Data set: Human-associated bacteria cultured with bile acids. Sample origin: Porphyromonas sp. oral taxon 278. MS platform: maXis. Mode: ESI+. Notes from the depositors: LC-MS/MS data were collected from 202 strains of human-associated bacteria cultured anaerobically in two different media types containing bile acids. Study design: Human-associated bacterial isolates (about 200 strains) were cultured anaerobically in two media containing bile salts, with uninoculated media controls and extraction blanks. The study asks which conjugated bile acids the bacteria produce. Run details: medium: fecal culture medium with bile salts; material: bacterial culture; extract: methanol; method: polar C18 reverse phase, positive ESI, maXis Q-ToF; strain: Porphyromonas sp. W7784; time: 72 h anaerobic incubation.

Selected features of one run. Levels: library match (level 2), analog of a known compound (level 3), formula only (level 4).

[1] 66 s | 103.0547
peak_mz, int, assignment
75.0242, 1010, 
76.0286, 622, 
77.0392, 9999, C6H5+
79.0560, 734, 
95.0487, 1572, 
103.0534, 1581, C8H7+ (precursor)
Interpretation: Ion formula C8H7+; adduct and structure open. Estimated probability 0.99.

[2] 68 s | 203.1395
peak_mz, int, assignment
79.0564, 539, 
84.0810, 2195, C5H10N+
86.0965, 9999, C5H12N+
96.0808, 552, C6H10N+
98.0940, 514, 
103.0575, 693, 
104.0184, 475, 
107.0471, 462, 
113.0929, 501, 
118.0673, 526, 
120.0785, 449, 
126.9573, 834, 
128.0310, 449, 
132.0077, 526, 
132.1029, 1861, C6H14NO2+
136.0511, 642, 
139.1220, 539, C8H15N2+
144.9657, 552, 
156.8900, 462, 
157.0550, 449, 
157.1309, 411, 
158.1166, 642, C8H16NO2+
159.0204, 578, 
178.9693, 1001, 
201.2455, 526, 
Interpretation: Likely formula C9H18N2O3 ([M+H]+, ion C9H19N2O3+). Estimated probability 0.90.
Possible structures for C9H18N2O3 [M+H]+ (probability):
  Ala-Ile, CCC(C)C(NC(=O)C(C)N)C(=O)O: 0.08
  Ala-Leu, CC(C)CC(NC(=O)C(C)N)C(=O)O: 0.03
  Leu-ala, CC(C)CC(N)C(=O)NC(C)C(=O)O: 0.03
  something else: 0.86

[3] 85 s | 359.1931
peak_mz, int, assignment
84.0814, 500, C5H10N+
86.0605, 3842, C4H8NO+
86.0974, 1409, 
143.1189, 1949, 
189.0870, 9999, C7H13N2O4+
190.0888, 697, 
Interpretation: Likely formula C15H26N4O6 ([M+H]+, ion C15H27N4O6+). Estimated probability 0.97.
Possible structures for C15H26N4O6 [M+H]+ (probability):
  CC(C)CC(NC(=O)CN)C(=O)N1CC(O)CC1C(=O)NCC(=O)O (in silico): 0.10
  CCC(C)C(NC(=O)CN)C(=O)N1CC(O)CC1C(=O)NCC(=O)O (in silico): 0.04
  something else: 0.86

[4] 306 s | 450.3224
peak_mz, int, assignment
76.0386, 3852, 
81.0688, 2512, 
95.0856, 3794, 
107.0855, 2695, C8H11+
109.1012, 1814, C8H13+
135.1158, 2788, 
145.1000, 2213, 
147.1179, 4260, 
149.1326, 4392, C11H17+
158.0808, 2387, C7H12NO3+
159.1167, 2788, C12H15+
161.1319, 3486, C12H17+
175.1485, 2387, C13H19+
177.1293, 2187, 
185.1355, 2546, 
201.1647, 3728, C15H21+
203.1775, 1905, 
211.1483, 1955, C16H19+
213.1609, 2246, 
215.1782, 3911, C16H23+
217.1579, 1947, C15H21O+
229.1969, 2927, 
245.1863, 1847, 
321.2567, 6616, C24H33+
322.2565, 1947, 
339.2670, 5639, C24H35O+
340.2774, 2479, 
414.2997, 9999, C26H40NO3+
Interpretation: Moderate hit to glycodeoxycholic acid, O=C(CCC(C)C1CCC2C3CCC4CC(O)CCC4(C)C3CC(O)C12C)NCC(=O)O; C26H43NO5 as [M+H]+. The formula is firmer than the structure. Could also be Glycoursodeoxycholic acid (CC(CCC(=O)NCC(=O)O)C1CCC2C3C(O)CC4CC(O)CCC4(C)C3CCC12C).

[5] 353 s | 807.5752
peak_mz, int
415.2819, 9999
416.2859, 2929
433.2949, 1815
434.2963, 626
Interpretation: Ion formula C48H80NaO8+; adduct and structure open. Estimated probability 0.97.

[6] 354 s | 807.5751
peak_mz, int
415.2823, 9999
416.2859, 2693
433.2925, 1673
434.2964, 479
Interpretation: Ion formula C48H80NaO8+; adduct and structure open. Likely class: Steroids and steroid derivatives. Estimated probability 1.00.

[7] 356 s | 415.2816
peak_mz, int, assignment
81.0698, 234, C6H9+
93.0682, 296, 
95.0851, 284, C7H11+
107.0863, 463, C8H11+
109.1009, 333, C8H13+
135.1163, 341, C10H15+
147.1170, 594, C11H15+
149.1339, 558, 
161.1320, 368, C12H17+
173.1332, 278, C13H17+
175.1472, 491, C13H19+
189.1651, 251, 
195.1403, 371, 
201.1638, 244, C15H21+
203.1796, 309, C15H23+
215.1796, 448, C16H23+
221.1529, 389, C14H21O2+
229.1920, 324, 
243.2114, 304, C18H27+
247.1704, 246, C16H23O2+
249.1849, 288, C16H25O2+
275.2007, 519, C18H27O2+
321.2556, 404, 
339.2708, 311, 
357.2788, 3591, C24H37O2+
358.2836, 798, 
413.2351, 654, 
415.2812, 9999, C24H40NaO4+ (precursor)
Interpretation: Ion formula C24H40NaO4+; adduct and structure open. Estimated probability 1.00.

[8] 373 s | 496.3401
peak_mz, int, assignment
86.0960, 1142, C5H12N+
104.1061, 2256, C5H14NO+
125.0021, 448, 
158.9650, 812, 
184.0732, 9999, C5H15NO4P+
437.2625, 812, 
496.3438, 958, C24H51NO7P+ (precursor)
Interpretation: C24H50NO7P, [M+H]+: LPC 16:0 or an isomer (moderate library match).

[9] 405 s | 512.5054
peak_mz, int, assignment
88.0758, 561, C4H10NO+
90.9792, 889, 
128.9543, 817, 
184.8887, 1365, 
228.2368, 846, 
256.2630, 6396, C16H34NO+
257.2721, 1400, 
274.2739, 853, C16H36NO2+
283.2641, 9999, C18H35O2+
284.2648, 483, 
311.2910, 1073, 
512.5044, 2622, C32H66NO3+ (precursor)
Interpretation: Ion formula C32H66NO3+; adduct and structure open. Estimated probability 0.99.

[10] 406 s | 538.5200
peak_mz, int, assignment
90.9727, 426, 
200.9510, 4201, 
252.2713, 506, 
264.2688, 9999, C18H34N+
265.2757, 3337, 
282.2801, 2103, C18H36NO+
283.2701, 495, 
311.2940, 580, C20H39O2+
Interpretation: Head-group and chain ions give ceramide: Cer 18:1;O2/16:0, C34H67NO3, [M+H]+.

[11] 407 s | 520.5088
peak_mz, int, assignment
104.1052, 526, 
135.1182, 421, 
163.1465, 579, 
184.8932, 1382, 
218.9203, 434, 
221.9262, 474, 
224.8852, 1197, 
240.2715, 526, 
244.8473, 526, 
252.2631, 1763, 
264.2697, 9999, C18H34N+
265.2676, 750, 
266.2748, 408, 
268.8998, 632, 
279.2702, 460, 
282.2764, 500, 
283.2842, 632, 
351.0999, 513, 
357.2426, 434, 
366.1747, 658, 
383.2530, 408, 
392.1962, 500, 
518.3594, 579, 
Interpretation: ceramide; Cer 18:1;O2/16:0; C34H67NO3; [M+H-H2O]+.

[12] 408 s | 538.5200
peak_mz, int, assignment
200.9529, 2042, 
252.2694, 924, C17H34N+
264.2694, 9999, C18H34N+
265.2741, 2430, 
282.2783, 3039, C18H36NO+
283.2818, 429, 
Interpretation: Fragments are those of a ceramide. Mass fits Cer 18:1;O2/16:0, C34H67NO3, as [M+H]+.
